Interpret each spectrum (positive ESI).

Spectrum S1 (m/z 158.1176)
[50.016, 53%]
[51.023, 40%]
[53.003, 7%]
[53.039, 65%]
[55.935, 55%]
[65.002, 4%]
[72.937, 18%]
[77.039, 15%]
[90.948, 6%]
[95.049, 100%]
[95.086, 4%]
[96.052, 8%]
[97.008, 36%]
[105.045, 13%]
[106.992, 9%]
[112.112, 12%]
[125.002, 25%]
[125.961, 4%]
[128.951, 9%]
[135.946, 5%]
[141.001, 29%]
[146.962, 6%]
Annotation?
Main product ions: 95.049 C6H7O+, 77.039 C6H5+, 53.039 C4H5+, 51.023 C4H3+. Composition C8H16NO2+; not identified further. Confidence 0.99. RT 4.7 min.

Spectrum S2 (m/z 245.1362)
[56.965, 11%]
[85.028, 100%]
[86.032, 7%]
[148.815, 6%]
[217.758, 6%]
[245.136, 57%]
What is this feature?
Unknown. RT 4.9 min.

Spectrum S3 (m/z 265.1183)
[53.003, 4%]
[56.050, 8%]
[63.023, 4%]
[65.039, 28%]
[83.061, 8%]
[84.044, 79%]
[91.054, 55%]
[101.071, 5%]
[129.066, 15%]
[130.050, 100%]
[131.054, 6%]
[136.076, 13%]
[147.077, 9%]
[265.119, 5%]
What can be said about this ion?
Fragments: 130.050 C5H8NO3+, 91.054 C7H7+, 84.044 C4H6NO+. Neutral formula C13H16N2O4 ([M+H]+); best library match Phenylacetylglutamine, SMILES NC(=O)CCC(NC(=O)Cc1ccccc1)C(=O)O. Class: Organic acids and derivatives > Carboxylic acids and derivatives. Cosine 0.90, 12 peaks. RT 5.2 min.

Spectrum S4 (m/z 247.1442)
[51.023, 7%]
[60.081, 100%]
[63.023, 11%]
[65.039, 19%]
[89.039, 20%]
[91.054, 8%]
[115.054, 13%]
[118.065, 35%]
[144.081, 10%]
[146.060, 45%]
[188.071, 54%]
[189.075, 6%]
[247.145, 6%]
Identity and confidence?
Fragment formulas: 188.071 C11H10NO2+, 146.060 C9H8NO+, 118.065 C8H8N+, 89.039 C7H5+, 65.039 C5H5+, 60.081 C3H10N+. Hypaphorine, C14H19N2O2, [M]+, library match (level 2). SMILES C[N+](C)(C)C(Cc1c[nH]c2ccccc12)C(=O)O. (Carboxylic acids and derivatives). RT 4.9 min.

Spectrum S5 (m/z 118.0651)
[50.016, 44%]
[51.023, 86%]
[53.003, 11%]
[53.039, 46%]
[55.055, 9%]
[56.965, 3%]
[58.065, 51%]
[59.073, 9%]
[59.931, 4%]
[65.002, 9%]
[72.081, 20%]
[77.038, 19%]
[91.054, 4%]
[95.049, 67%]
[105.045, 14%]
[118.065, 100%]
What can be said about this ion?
Composition C8H8N+; not identified further. Confidence 0.99. RT 5.0 min.

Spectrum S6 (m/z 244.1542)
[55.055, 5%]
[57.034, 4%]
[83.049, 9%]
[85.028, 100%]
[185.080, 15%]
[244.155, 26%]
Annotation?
Neutral losses: C3H9N (trimethylamine) to 185.080. Diagnostic: 85.028 acylcarnitine marker. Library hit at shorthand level: CAR 5:1 | C12H22NO4 | [M]+. (acylcarnitine). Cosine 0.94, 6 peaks. RT 4.9 min.

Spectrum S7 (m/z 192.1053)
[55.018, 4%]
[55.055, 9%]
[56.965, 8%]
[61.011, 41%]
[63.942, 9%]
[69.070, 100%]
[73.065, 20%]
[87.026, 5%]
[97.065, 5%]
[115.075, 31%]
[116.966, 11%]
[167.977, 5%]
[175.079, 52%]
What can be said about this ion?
Fragment formulas: 175.079 C8H15O2S+, 115.075 C6H11O2+, 69.070 C5H9+, 61.011 C2H5S+. Composition C8H18NO2S+; not identified further. Confidence 1.00. RT 5.3 min.

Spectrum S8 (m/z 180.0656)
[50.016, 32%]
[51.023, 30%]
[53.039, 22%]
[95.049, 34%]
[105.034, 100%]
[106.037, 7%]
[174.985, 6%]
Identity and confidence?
Fragment formulas: 105.034 C7H5O+, 95.049 C6H7O+, 53.039 C4H5+, 51.023 C4H3+. Composition C9H10NO3+; not identified further. Class: Benzene and substituted derivatives. Confidence 1.00. RT 5.1 min.

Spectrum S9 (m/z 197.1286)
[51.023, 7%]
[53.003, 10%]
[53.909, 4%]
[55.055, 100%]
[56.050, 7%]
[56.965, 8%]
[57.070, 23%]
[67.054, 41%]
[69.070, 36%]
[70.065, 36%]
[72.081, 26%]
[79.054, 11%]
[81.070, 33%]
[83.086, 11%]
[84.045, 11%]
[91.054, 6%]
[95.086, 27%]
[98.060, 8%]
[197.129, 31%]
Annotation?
Peaks explained: 69.070 C5H9+, 67.054 C5H7+, 55.055 C4H7+. Composition C10H17N2O2+; not identified further. Confidence 0.93. RT 5.0 min.

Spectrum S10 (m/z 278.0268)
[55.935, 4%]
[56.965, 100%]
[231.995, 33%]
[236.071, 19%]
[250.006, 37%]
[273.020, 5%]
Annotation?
No confident match or formula. RT 4.6 min.

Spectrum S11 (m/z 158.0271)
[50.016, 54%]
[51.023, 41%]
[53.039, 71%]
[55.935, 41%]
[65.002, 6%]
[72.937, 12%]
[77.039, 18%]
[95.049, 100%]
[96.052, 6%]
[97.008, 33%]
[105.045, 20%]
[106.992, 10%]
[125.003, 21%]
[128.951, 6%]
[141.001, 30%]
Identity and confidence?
Fragment formulas: 95.049 C6H7O+, 53.039 C4H5+, 51.023 C4H3+. Formula C6H7NO2S, ion [M+H]+. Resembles Benzenesulfonamide (NS(=O)(=O)c1ccccc1) but not peak for peak; possibly an isomer. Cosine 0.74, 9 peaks. RT 5.4 min.

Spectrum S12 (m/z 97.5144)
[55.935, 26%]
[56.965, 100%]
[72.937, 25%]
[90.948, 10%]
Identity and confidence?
Unassigned. RT 4.9 min.

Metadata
Species: Homo sapiens
Instrument: Q Exactive
Study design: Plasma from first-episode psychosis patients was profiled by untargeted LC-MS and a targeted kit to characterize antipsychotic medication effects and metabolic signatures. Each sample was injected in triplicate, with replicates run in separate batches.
Clinical group: first episode psychosis
Material: plasma
Title: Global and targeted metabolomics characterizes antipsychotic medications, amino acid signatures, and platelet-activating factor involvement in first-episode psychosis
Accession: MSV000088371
